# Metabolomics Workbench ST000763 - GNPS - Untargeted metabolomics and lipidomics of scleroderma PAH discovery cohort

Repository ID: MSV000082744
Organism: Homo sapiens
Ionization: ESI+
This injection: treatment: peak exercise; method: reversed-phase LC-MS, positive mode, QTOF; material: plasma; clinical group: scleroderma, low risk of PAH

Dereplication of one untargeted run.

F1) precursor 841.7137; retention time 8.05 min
#1 184.0731, 18 = C5H15NO4P+
#2 185.0761, 1
#3 643.6154, 1
#4 661.6328, 1
#5 781.5764, 1
#6 782.5682, 4
#7 783.5648, 5
#8 823.6903, 6
#9 839.0345, 1
#10 841.7088, 100 = C49H98N2O6P+ (precursor)
Call: [M+H]+ of SM 44:2;O2, C49H97N2O6P (rule-based lipid annotation).

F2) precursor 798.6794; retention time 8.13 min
#1 184.0718, 2
#2 250.2524, 5 = C17H32N+
#3 264.2677, 16 = C18H34N+
#4 282.2796, 2
#5 600.6060, 11 = C41H78NO+
#6 602.6207, 2
#7 618.6173, 46 = C41H80NO2+
#8 636.6298, 6 = C41H82NO3+
#9 739.5612, 5
#10 780.6696, 100 = C47H90NO7+
Call: The ion is C47H92NO8+. Class: Sphingolipids. Estimated probability 1.00.

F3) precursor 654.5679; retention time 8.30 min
#1 339.2889, 10 = C21H39O3+
#2 355.2851, 27 = C21H39O4+
#3 383.3160, 8 = C23H43O4+
#4 409.3304, 12 = C25H45O4+
#5 437.3611, 21 = C27H49O4+
#6 465.3934, 22 = C29H53O4+
#7 467.4102, 7 = C29H55O4+
#8 493.4253, 17 = C31H57O4+
#9 619.5649, 12
#10 654.5646, 100 = C39H76NO6+ (precursor)
Call: The ion is C39H76NO6+. Class: Glycerolipids. Estimated probability 1.00.

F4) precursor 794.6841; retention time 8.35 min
#1 184.0734, 3
#2 252.2670, 1 = C17H34N+
#3 264.2683, 15 = C18H34N+
#4 282.2787, 1 = C18H36NO+
#5 602.6155, 1
#6 614.6227, 7 = C42H80NO+
#7 616.6345, 1
#8 616.6544, 1
#9 632.6324, 3 = C42H82NO2+
#10 794.6841, 100 = C48H92NO7+ (precursor)
Call: Likely formula C48H93NO8 ([M+H-H2O]+, ion C48H92NO7+). Class: Sphingolipids. Estimated probability 0.98.

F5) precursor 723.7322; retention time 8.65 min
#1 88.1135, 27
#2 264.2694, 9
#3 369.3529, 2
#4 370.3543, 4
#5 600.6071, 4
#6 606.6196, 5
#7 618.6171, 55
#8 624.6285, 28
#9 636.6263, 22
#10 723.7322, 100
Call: No confident match or formula.

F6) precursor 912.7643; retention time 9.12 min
#1 575.5044, 5 = C37H67O4+
#2 591.4942, 3
#3 599.5007, 10 = C39H67O4+
#4 601.5178, 4 = C39H69O4+
#5 613.4818, 8 = C39H65O5+
#6 615.4958, 14 = C39H67O5+
#7 617.5103, 7 = C39H69O5+
#8 877.7335, 14 = C57H97O6+
#9 895.7348, 13 = C57H99O7+
#10 912.7595, 100 = C57H102NO7+ (precursor)
Call: The ion is C57H102NO7+. Class: Glycerolipids. Estimated probability 1.00.

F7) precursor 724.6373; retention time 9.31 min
#1 425.3613, 21 = C26H49O4+
#2 439.3784, 5 = C27H51O4+
#3 451.3774, 13 = C28H51O4+
#4 465.3935, 11 = C29H53O4+
#5 479.4095, 10 = C30H55O4+
#6 507.4396, 8 = C32H59O4+
#7 535.4710, 6 = C34H63O4+
#8 563.5024, 8 = C36H67O4+
#9 577.5165, 7 = C37H69O4+
#10 724.6426, 100 = C44H86NO6+ (precursor)
Call: Likely formula C44H82O6 ([M+NH4]+, ion C44H86NO6+). Class: Glycerolipids. Estimated probability 0.98.

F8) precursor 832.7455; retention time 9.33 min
#1 88.0768, 3
#2 88.1133, 8
#3 100.1130, 6
#4 184.0734, 5
#5 521.4552, 100 = C33H61O4+
#6 549.4848, 3
#7 573.4849, 4 = C37H65O4+
#8 575.5010, 6 = C37H67O4+
#9 615.4943, 3
#10 815.6727, 20
Call: Likely formula C52H94O6 ([M+NH4]+, ion C52H98NO6+). Class: Glycerolipids. Estimated probability 0.92.

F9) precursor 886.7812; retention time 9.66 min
#1 88.0769, 6
#2 88.1134, 10
#3 573.4897, 4 = C37H65O4+
#4 575.5049, 100 = C37H67O4+
#5 587.4691, 2
#6 599.5040, 6 = C39H67O4+
#7 601.5206, 5 = C39H69O4+
#8 613.4822, 2
#9 615.5006, 2
#10 869.7238, 22
Call: The ion is C56H104NO6+. Class: Glycerolipids. Estimated probability 0.99.

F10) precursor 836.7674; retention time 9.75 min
#1 88.1133, 100
#2 521.4571, 3
#3 537.4506, 2
#4 549.4885, 10 = C35H65O4+
#5 563.4691, 3
#6 577.5202, 88 = C37H69O4+
#7 819.7034, 3
Call: The ion is C52H102NO6+. Class: Glycerolipids. Estimated probability 0.99.

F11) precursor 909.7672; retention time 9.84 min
#1 59.0635, 4
#2 614.5038, 1
#3 824.6783, 26 = C52H90NO6+
#4 827.7011, 1
#5 865.6708, 1
#6 892.7213, 1
#7 909.7603, 100 = C57H101N2O6+ (precursor)
Call: The ion is C57H101N2O6+. This ion alone may not settle the call. Estimated probability 0.93.

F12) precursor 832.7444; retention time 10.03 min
#1 533.4558, 8 = C34H61O4+
#2 535.4722, 14 = C34H63O4+
#3 537.4867, 15 = C34H65O4+
#4 559.4710, 14 = C36H63O4+
#5 561.4868, 6 = C36H65O4+
#6 573.4863, 11 = C37H65O4+
#7 575.5021, 25 = C37H67O4+
#8 587.5037, 5 = C38H67O4+
#9 815.7113, 4 = C52H95O6+
#10 832.7361, 100 = C52H98NO6+ (precursor)
Call: Best ion formula, uncertain: C52H98NO6+.
